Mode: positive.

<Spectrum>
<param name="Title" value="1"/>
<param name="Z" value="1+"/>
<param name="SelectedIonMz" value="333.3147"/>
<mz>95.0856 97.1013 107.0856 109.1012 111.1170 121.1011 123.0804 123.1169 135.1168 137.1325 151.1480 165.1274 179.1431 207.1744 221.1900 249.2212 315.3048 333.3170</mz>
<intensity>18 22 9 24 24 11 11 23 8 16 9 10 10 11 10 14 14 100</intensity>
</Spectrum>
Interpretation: Composition C23H41O+; not identified further. It comes off at 35.7 min.
Assigned peaks: 95.0856 C7H11+ | 97.1013 C7H13+ | 107.0856 C8H11+ | 109.1012 C8H13+ | 111.1170 C8H15+ | 121.1011 C9H13+ | 123.0804 C8H11O+ | 123.1169 C9H15+ | 135.1168 C10H15+ | 137.1325 C10H17+ | 151.1480 C11H19+ | 165.1274 C11H17O+ | 179.1431 C12H19O+ | 207.1744 C14H23O+ | 221.1900 C15H25O+ | 249.2212 C17H29O+ (C6H12 lost) | 315.3048 C23H39+ (H2O lost) | 333.3170 precursor

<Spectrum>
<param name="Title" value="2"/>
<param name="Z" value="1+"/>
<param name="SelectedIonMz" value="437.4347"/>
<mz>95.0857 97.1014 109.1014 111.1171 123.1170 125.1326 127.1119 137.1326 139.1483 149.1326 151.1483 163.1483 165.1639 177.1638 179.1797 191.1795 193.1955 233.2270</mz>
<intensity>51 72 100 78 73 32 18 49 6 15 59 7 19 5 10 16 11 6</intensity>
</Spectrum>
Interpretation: Composition C29H57O2+; not identified further. It comes off at 40.4 min.
Assigned peaks: 95.0857 C7H11+ | 97.1014 C7H13+ | 109.1014 C8H13+ | 111.1171 C8H15+ | 123.1170 C9H15+ | 125.1326 C9H17+ | 127.1119 C8H15O+ | 137.1326 C10H17+ | 139.1483 C10H19+ | 149.1326 C11H17+ | 151.1483 C11H19+ | 163.1483 C12H19+ | 165.1639 C12H21+ | 177.1638 C13H21+ | 179.1797 C13H23+ | 191.1795 C14H23+ | 193.1955 C14H25+ | 233.2270 C17H29+

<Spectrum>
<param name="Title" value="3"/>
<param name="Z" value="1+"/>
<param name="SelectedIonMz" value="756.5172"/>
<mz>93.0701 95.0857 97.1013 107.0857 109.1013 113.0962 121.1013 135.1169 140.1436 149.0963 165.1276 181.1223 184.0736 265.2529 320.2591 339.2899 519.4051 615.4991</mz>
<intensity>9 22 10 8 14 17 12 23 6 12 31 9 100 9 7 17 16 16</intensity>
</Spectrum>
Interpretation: Composition C41H75NO9P+; not identified further. Likely class: Glycerophospholipids. It comes off at 40.5 min.
Assigned peaks: 93.0701 C7H9+ | 95.0857 C7H11+ | 97.1013 C7H13+ | 107.0857 C8H11+ | 109.1013 C8H13+ | 113.0962 C7H13O+ | 121.1013 C9H13+ | 135.1169 C10H15+ | 140.1436 C9H18N+ | 149.0963 C10H13O+ | 165.1276 C11H17O+ | 181.1223 C11H17O2+ | 184.0736 C5H15NO4P+ | 265.2529 C18H33O+ | 320.2591 C20H34NO2+ | 339.2899 C21H39O3+ | 519.4051 C32H55O5+ | 615.4991 C39H67O5+

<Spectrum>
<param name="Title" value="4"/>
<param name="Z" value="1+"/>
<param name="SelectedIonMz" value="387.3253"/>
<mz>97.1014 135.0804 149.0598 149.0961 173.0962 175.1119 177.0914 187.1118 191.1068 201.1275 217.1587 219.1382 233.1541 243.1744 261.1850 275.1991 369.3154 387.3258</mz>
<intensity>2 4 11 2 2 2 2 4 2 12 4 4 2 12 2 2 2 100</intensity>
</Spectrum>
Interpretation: The ion is best explained as C26H43O2+. It comes off at 43.3 min.
Assigned peaks: 97.1014 C7H13+ | 135.0804 C9H11O+ | 149.0598 C9H9O2+ | 149.0961 C10H13O+ | 173.0962 C12H13O+ | 175.1119 C12H15O+ | 177.0914 C11H13O2+ | 187.1118 C13H15O+ | 191.1068 C12H15O2+ | 201.1275 C14H17O+ | 217.1587 C15H21O+ | 219.1382 C14H19O2+ | 233.1541 C15H21O2+ | 243.1744 C17H23O+ | 261.1850 C17H25O2+ | 275.1991 C18H27O2+ | 369.3154 C26H41O+ (H2O lost) | 387.3258 precursor

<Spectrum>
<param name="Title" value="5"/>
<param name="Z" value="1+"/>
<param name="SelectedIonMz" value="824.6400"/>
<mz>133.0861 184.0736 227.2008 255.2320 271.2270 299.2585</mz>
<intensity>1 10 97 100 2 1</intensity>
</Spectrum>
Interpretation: Likely formula C44H86O12 ([M+NH4]+, ion C44H90NO12+). Likely class: Glycerolipids. It comes off at 46.1 min.
Structure candidates for C44H86O12 [M+NH4]+, most likely first: 0.23 CCCCCCCCCCCCCC(=O)OCCOCCOCCOCCOCCOCCOCCOCCOCCOC(=O)CCCCCCCCCCC (in silico) | 0.77 none of these
Assigned peaks: 184.0736 C9H12O4+• | 227.2008 C14H27O2+ | 255.2320 C16H31O2+

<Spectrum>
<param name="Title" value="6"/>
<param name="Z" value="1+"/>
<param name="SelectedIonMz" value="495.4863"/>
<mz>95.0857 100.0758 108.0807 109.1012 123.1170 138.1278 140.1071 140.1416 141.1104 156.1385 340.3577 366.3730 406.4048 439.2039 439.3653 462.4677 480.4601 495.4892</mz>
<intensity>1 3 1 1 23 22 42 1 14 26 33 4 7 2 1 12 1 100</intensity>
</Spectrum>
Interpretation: Likely formula C31H62N2O2 ([M+H]+, ion C31H63N2O2+). It comes off at 52.2 min.
Structure candidates for C31H62N2O2 [M+H]+, most likely first: 0.22 CCCCCCCCCCCCCCCCCCCCCC(=O)NC1CC(C)(C)N(O)C(C)(C)C1 (in silico) | 0.78 none of these
Assigned peaks: 100.0758 C5H10NO+ | 123.1170 C9H15+ | 138.1278 C9H16N+ | 140.1071 C8H14NO+ | 156.1385 C9H18NO+ | 340.3577 C22H46NO+ | 366.3730 C24H48NO+ | 406.4048 C27H52NO+ (C4H11NO lost) | 495.4892 precursor

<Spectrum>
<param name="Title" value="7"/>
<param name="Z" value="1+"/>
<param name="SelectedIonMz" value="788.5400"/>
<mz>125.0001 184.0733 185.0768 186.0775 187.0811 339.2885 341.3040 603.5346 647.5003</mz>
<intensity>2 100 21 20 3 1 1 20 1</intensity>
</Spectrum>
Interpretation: [M+H]+ of PS 36:2, C42H78NO10P. It comes off at 55.1 min.
Assigned peaks: 184.0733 C5H15NO4P+ | 603.5346 C39H71O4+

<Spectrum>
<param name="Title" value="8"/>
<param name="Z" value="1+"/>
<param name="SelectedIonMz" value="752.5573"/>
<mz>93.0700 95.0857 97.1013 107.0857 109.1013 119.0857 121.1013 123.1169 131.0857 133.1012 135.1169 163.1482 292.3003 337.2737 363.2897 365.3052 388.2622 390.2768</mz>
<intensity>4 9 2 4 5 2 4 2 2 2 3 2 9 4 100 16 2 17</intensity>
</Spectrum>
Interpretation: Composition C43H79NO7P+; not identified further. Likely class: Glycerophospholipids. It comes off at 57.6 min.
Assigned peaks: 93.0700 C7H9+ | 95.0857 C7H11+ | 107.0857 C8H11+ | 109.1013 C8H13+ | 121.1013 C9H13+ | 292.3003 C20H38N+ | 363.2897 C23H39O3+ | 365.3052 C23H41O3+

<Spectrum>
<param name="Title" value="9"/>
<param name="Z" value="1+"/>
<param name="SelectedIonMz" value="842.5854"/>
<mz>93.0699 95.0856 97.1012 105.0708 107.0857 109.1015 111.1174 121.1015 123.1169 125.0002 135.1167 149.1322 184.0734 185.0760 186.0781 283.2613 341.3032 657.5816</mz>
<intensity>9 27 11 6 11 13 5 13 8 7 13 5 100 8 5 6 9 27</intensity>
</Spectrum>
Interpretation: Likely formula C46H84NO10P ([M+H]+, ion C46H85NO10P+). Likely class: Glycerophospholipids. It comes off at 59.1 min.
Assigned peaks: 93.0699 C7H9+ | 95.0856 C7H11+ | 97.1012 C7H13+ | 105.0708 C8H9+ | 107.0857 C8H11+ | 109.1015 C8H13+ | 111.1174 C8H15+ | 121.1015 C9H13+ | 123.1169 C9H15+ | 125.0002 C2H6O4P+ | 135.1167 C10H15+ | 149.1322 C11H17+ | 184.0734 C5H15NO4P+ | 341.3032 C21H41O3+ | 657.5816 C43H77O4+

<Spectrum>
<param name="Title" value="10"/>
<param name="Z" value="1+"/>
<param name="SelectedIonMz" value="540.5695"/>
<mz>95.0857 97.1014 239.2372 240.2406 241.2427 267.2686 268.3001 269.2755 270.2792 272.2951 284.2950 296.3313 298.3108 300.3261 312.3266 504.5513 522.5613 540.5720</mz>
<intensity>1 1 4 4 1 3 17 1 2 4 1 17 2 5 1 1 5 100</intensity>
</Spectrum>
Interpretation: Likely formula C35H73NO2 ([M+H]+, ion C35H74NO2+). It comes off at 60.6 min.
Assigned peaks: 239.2372 C16H31O+ | 267.2686 C18H35O+ | 268.3001 C18H38N+ | 270.2792 C17H36NO+ | 272.2951 C17H38NO+ | 284.2950 C18H38NO+ | 296.3313 C20H42N+ | 298.3108 C19H40NO+ | 300.3261 C19H42NO+ | 312.3266 C20H42NO+ | 504.5513 C35H70N+ (2 H2O lost) | 522.5613 C35H72NO+ (H2O lost) | 540.5720 precursor

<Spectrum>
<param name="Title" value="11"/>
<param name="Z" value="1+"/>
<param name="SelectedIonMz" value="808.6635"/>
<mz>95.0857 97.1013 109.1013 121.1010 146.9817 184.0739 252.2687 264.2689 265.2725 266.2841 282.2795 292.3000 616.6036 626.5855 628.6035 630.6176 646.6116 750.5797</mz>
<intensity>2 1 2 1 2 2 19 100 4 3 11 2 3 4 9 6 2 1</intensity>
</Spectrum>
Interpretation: Fragments are those of a hexosylceramide. Mass fits HexCer 18:1;O2/24:2, C48H89NO8, as [M+H]+. It comes off at 61.2 min.
Assigned peaks: 252.2687 C17H34N+ | 264.2689 C18H34N+ | 282.2795 C18H36NO+ | 628.6035 C42H78NO2+ | 630.6176 C42H80NO2+

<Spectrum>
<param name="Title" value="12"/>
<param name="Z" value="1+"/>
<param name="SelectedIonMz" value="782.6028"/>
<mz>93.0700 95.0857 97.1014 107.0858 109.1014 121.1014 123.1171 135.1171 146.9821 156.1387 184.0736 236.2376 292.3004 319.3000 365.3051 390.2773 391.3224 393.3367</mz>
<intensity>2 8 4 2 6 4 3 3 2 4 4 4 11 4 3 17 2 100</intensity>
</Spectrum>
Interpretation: Likely formula C45H84NO7P ([M+H]+, ion C45H85NO7P+). Likely class: Glycerophospholipids. It comes off at 61.6 min.
Assigned peaks: 95.0857 C7H11+ | 109.1014 C8H13+ | 292.3004 C20H38N+ | 319.3000 C22H39O+ | 393.3367 C25H45O3+

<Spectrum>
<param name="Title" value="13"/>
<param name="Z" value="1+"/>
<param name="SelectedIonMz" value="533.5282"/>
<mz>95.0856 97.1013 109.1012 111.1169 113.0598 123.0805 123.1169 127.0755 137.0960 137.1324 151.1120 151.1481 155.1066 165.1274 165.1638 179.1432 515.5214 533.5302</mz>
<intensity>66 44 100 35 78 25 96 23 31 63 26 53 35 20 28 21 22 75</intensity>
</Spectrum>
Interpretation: Likely formula C36H68O2 ([M+H]+, ion C36H69O2+). It comes off at 61.8 min.
Assigned peaks: 95.0856 C7H11+ | 97.1013 C7H13+ | 109.1012 C8H13+ | 111.1169 C8H15+ | 113.0598 C6H9O2+ | 123.0805 C8H11O+ | 123.1169 C9H15+ | 127.0755 C7H11O2+ | 137.0960 C9H13O+ | 137.1324 C10H17+ | 151.1120 C10H15O+ | 151.1481 C11H19+ | 155.1066 C9H15O2+ | 165.1274 C11H17O+ | 165.1638 C12H21+ | 179.1432 C12H19O+ | 515.5214 C36H67O+ (H2O lost) | 533.5302 precursor

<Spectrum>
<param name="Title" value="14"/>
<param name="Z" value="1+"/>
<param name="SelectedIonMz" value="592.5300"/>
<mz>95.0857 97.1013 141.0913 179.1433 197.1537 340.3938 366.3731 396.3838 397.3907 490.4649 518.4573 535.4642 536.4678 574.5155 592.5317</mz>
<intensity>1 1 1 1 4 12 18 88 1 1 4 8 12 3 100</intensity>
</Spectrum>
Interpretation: Ion formula probably C37H70NO4+. It comes off at 62.4 min.
Assigned peaks: 197.1537 C12H21O2+ | 340.3938 C23H50N+ | 366.3731 C24H48NO+ | 396.3838 C25H50NO2+ | 518.4573 C33H60NO3+ (C4H10O lost) | 536.4678 C33H62NO4+ (C4H8 lost) | 592.5317 precursor

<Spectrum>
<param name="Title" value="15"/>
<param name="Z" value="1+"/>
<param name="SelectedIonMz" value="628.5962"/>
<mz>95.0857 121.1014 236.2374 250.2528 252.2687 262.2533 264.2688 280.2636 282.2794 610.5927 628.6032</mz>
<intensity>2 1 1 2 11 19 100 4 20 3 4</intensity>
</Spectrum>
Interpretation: Likely formula C42H79NO3 ([M+H-H2O]+, ion C42H78NO2+). Likely class: Sphingolipids. It comes off at 62.7 min.
Assigned peaks: 252.2687 C17H34N+ | 262.2533 C18H32N+ | 264.2688 C18H34N+ | 282.2794 C18H36NO+ | 628.6032 precursor

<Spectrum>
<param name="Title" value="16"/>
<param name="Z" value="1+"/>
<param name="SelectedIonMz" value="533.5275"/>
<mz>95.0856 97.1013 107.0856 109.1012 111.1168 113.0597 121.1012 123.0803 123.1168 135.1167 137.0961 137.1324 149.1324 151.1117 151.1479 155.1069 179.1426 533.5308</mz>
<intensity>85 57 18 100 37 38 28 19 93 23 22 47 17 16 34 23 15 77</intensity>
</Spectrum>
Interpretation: Composition C36H69O2+; not identified further. It comes off at 62.9 min.
Assigned peaks: 95.0856 C7H11+ | 97.1013 C7H13+ | 107.0856 C8H11+ | 109.1012 C8H13+ | 111.1168 C8H15+ | 113.0597 C6H9O2+ | 121.1012 C9H13+ | 123.0803 C8H11O+ | 123.1168 C9H15+ | 135.1167 C10H15+ | 137.0961 C9H13O+ | 137.1324 C10H17+ | 149.1324 C11H17+ | 151.1117 C10H15O+ | 151.1479 C11H19+ | 155.1069 C9H15O2+ | 179.1426 C12H19O+ | 533.5308 precursor

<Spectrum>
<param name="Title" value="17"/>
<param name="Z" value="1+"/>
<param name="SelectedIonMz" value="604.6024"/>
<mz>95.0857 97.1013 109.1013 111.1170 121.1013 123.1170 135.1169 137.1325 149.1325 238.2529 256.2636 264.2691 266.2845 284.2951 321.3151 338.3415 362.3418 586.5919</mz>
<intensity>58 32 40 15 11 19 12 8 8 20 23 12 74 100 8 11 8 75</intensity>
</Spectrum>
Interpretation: Composition C40H78NO2+; not identified further. Likely class: Sphingolipids. It comes off at 63.1 min.
Assigned peaks: 95.0857 C7H11+ | 97.1013 C7H13+ | 109.1013 C8H13+ | 111.1170 C8H15+ | 121.1013 C9H13+ | 123.1170 C9H15+ | 135.1169 C10H15+ | 137.1325 C10H17+ | 149.1325 C11H17+ | 238.2529 C16H32N+ | 256.2636 C16H34NO+ | 264.2691 C18H34N+ | 266.2845 C18H36N+ | 284.2951 C18H38NO+ | 321.3151 C22H41O+ | 338.3415 C22H44NO+ | 362.3418 C24H44NO+ | 586.5919 C40H76NO+ (H2O lost)

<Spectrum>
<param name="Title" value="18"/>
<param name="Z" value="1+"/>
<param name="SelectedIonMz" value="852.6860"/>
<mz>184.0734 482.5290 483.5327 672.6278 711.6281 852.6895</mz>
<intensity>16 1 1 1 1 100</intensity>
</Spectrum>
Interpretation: Level 3: PC O-42:4 | C50H94NO7P | [M+H]+. It comes off at 63.1 min.
Assigned peaks: 184.0734 C5H15NO4P+ | 482.5290 C32H68NO+ | 711.6281 C47H83O4+ | 852.6895 precursor

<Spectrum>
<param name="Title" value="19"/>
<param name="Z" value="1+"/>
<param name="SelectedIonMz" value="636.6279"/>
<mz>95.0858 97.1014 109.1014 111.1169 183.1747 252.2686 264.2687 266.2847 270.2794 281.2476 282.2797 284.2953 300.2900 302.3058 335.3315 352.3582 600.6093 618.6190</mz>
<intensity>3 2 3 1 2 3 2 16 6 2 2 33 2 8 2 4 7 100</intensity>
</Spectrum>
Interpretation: Composition C41H82NO3+; not identified further. Likely class: Sphingolipids. It comes off at 64.1 min.
Assigned peaks: 266.2847 C18H36N+ | 270.2794 C17H36NO+ | 284.2953 C18H38NO+ | 302.3058 C18H40NO2+ | 600.6093 C41H78NO+ (2 H2O lost) | 618.6190 C41H80NO2+ (H2O lost)

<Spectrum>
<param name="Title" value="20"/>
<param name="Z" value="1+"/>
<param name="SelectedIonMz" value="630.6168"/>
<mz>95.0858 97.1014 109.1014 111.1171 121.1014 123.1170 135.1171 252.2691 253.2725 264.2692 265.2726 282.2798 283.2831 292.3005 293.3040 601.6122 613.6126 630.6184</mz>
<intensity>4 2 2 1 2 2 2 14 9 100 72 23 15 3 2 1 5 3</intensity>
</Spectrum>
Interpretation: Composition C42H80NO2+; not identified further. Likely class: Sphingolipids. It comes off at 64.2 min.
Assigned peaks: 252.2691 C17H34N+ | 264.2692 C18H34N+ | 282.2798 C18H36NO+ | 630.6184 precursor

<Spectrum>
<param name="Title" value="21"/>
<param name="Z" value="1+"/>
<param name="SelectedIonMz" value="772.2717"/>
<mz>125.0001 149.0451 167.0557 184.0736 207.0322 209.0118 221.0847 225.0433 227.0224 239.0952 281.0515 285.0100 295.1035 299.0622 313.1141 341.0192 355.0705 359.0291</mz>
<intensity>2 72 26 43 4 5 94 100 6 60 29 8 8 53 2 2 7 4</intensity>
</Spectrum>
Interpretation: No annotation. It comes off at 65.5 min.

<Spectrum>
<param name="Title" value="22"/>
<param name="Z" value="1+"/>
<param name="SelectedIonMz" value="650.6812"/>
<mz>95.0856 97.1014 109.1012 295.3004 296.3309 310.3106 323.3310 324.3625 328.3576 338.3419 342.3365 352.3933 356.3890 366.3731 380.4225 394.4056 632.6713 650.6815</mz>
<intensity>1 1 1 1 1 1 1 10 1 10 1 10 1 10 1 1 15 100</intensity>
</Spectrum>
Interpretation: Likely formula C43H87NO2 ([M+H]+, ion C43H88NO2+). It comes off at 66.4 min.
Assigned peaks: 95.0856 C7H11+ | 97.1014 C7H13+ | 109.1012 C8H13+ | 295.3004 C20H39O+ | 296.3309 C20H42N+ | 310.3106 C20H40NO+ | 323.3310 C22H43O+ | 324.3625 C22H46N+ | 328.3576 C21H46NO+ | 338.3419 C22H44NO+ | 342.3365 C21H44NO2+ | 352.3933 C24H50N+ | 356.3890 C23H50NO+ | 366.3731 C24H48NO+ | 394.4056 C26H52NO+ | 632.6713 C43H86NO+ (H2O lost) | 650.6815 precursor

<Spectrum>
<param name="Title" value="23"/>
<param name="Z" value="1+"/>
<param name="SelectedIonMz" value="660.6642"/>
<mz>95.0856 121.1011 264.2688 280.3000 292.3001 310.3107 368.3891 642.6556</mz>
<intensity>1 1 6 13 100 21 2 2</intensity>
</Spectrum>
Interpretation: Composition C44H86NO2+; not identified further. Likely class: Sphingolipids. It comes off at 67.3 min.
Assigned peaks: 264.2688 C18H34N+ | 280.3000 C19H38N+ | 292.3001 C20H38N+ | 310.3107 C20H40NO+

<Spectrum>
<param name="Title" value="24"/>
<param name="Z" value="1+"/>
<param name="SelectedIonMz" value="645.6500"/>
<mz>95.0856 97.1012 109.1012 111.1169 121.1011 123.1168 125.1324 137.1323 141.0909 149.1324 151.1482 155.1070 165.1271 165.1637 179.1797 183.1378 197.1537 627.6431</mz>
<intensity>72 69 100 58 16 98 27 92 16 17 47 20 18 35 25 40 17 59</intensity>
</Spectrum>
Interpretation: Ion formula probably C44H85O2+. It comes off at 67.6 min.
Assigned peaks: 95.0856 C7H11+ | 97.1012 C7H13+ | 109.1012 C8H13+ | 111.1169 C8H15+ | 121.1011 C9H13+ | 123.1168 C9H15+ | 125.1324 C9H17+ | 137.1323 C10H17+ | 141.0909 C8H13O2+ | 149.1324 C11H17+ | 151.1482 C11H19+ | 155.1070 C9H15O2+ | 165.1271 C11H17O+ | 165.1637 C12H21+ | 179.1797 C13H23+ | 183.1378 C11H19O2+ | 197.1537 C12H21O2+ | 627.6431 C44H83O+ (H2O lost)

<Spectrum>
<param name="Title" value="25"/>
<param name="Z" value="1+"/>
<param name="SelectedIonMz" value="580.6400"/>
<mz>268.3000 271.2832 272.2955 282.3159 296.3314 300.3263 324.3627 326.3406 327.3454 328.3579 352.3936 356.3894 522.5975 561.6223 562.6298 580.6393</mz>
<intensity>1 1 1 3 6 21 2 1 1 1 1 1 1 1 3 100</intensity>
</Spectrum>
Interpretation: Likely formula C39H81NO ([M+H]+, ion C39H82NO+). Likely class: Organonitrogen compounds. It comes off at 68.1 min.
Assigned peaks: 268.3000 C18H38N+ | 272.2955 C17H38NO+ | 282.3159 C19H40N+ | 296.3314 C20H42N+ | 300.3263 C19H42NO+ | 324.3627 C22H46N+ | 328.3579 C21H46NO+ | 522.5975 C36H76N+ (C3H6O lost) | 562.6298 C39H80N+ (H2O lost) | 580.6393 precursor

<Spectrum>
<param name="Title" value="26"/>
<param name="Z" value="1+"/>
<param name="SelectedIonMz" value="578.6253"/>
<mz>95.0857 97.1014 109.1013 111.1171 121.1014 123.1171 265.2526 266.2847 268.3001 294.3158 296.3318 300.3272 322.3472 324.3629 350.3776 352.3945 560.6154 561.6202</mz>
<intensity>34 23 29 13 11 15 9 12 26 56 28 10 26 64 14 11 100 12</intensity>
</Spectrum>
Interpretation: Likely formula C39H79NO ([M+H]+, ion C39H80NO+). It comes off at 68.3 min.
Assigned peaks: 95.0857 C7H11+ | 97.1014 C7H13+ | 109.1013 C8H13+ | 111.1171 C8H15+ | 121.1014 C9H13+ | 123.1171 C9H15+ | 265.2526 C18H33O+ | 266.2847 C18H36N+ | 268.3001 C18H38N+ | 294.3158 C20H40N+ | 296.3318 C20H42N+ | 300.3272 C19H42NO+ | 322.3472 C22H44N+ | 324.3629 C22H46N+ | 350.3776 C24H48N+ | 352.3945 C24H50N+ | 560.6154 C39H78N+ (H2O lost)

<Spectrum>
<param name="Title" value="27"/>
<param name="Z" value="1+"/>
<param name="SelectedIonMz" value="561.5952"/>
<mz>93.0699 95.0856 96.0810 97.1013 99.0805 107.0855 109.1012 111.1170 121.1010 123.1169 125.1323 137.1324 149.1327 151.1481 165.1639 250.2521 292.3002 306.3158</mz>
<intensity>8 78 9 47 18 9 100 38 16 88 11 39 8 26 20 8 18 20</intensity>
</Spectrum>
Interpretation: Composition C39H77O+; not identified further. This ion alone may not settle the call. It comes off at 68.3 min.
Assigned peaks: 93.0699 C7H9+ | 95.0856 C7H11+ | 97.1013 C7H13+ | 99.0805 C6H11O+ | 107.0855 C8H11+ | 109.1012 C8H13+ | 111.1170 C8H15+ | 121.1010 C9H13+ | 123.1169 C9H15+ | 125.1323 C9H17+ | 137.1324 C10H17+ | 149.1327 C11H17+ | 151.1481 C11H19+ | 165.1639 C12H21+

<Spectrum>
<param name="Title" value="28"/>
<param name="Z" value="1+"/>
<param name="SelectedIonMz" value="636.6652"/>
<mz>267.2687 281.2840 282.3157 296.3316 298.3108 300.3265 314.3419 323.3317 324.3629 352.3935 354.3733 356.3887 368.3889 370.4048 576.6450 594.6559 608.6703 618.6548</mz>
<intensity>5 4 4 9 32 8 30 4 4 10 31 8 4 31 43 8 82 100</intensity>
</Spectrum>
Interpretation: Likely formula C42H85NO2 ([M+H]+, ion C42H86NO2+). It comes off at 68.6 min.
Assigned peaks: 267.2687 C18H35O+ | 282.3157 C19H40N+ | 296.3316 C20H42N+ | 298.3108 C19H40NO+ | 300.3265 C19H42NO+ | 314.3419 C20H44NO+ | 323.3317 C22H43O+ | 324.3629 C22H46N+ | 352.3935 C24H50N+ | 354.3733 C23H48NO+ | 356.3887 C23H50NO+ | 370.4048 C24H52NO+ | 576.6450 C40H82N+ (C2H4O2 lost) | 594.6559 C40H84NO+ (C2H2O lost) | 608.6703 C41H86NO+ (CO lost) | 618.6548 C42H84NO+ (H2O lost)

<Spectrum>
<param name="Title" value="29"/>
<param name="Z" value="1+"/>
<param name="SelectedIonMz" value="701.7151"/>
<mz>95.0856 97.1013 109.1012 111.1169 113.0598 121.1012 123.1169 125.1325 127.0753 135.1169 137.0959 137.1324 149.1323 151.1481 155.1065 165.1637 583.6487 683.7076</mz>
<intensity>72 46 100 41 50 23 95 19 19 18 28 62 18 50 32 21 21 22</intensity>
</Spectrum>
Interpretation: Formula only (level 4): ion C48H93O2+; adduct uncertain. It comes off at 69.3 min.
Assigned peaks: 95.0856 C7H11+ | 97.1013 C7H13+ | 109.1012 C8H13+ | 111.1169 C8H15+ | 113.0598 C6H9O2+ | 121.1012 C9H13+ | 123.1169 C9H15+ | 125.1325 C9H17+ | 127.0753 C7H11O2+ | 135.1169 C10H15+ | 137.0959 C9H13O+ | 137.1324 C10H17+ | 149.1323 C11H17+ | 151.1481 C11H19+ | 155.1065 C9H15O2+ | 165.1637 C12H21+ | 683.7076 C48H91O+ (H2O lost)

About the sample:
Source: Homo sapiens
Instrument: LTQ Orbitrap Velos
Study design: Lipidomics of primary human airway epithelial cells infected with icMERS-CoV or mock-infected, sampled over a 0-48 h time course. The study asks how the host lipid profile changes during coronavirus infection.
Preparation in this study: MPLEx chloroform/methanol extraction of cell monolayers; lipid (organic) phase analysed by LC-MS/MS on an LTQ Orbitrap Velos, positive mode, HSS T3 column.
Treatment: mock infection
Time: 24 h
Material: primary human airway epithelial cells
Method: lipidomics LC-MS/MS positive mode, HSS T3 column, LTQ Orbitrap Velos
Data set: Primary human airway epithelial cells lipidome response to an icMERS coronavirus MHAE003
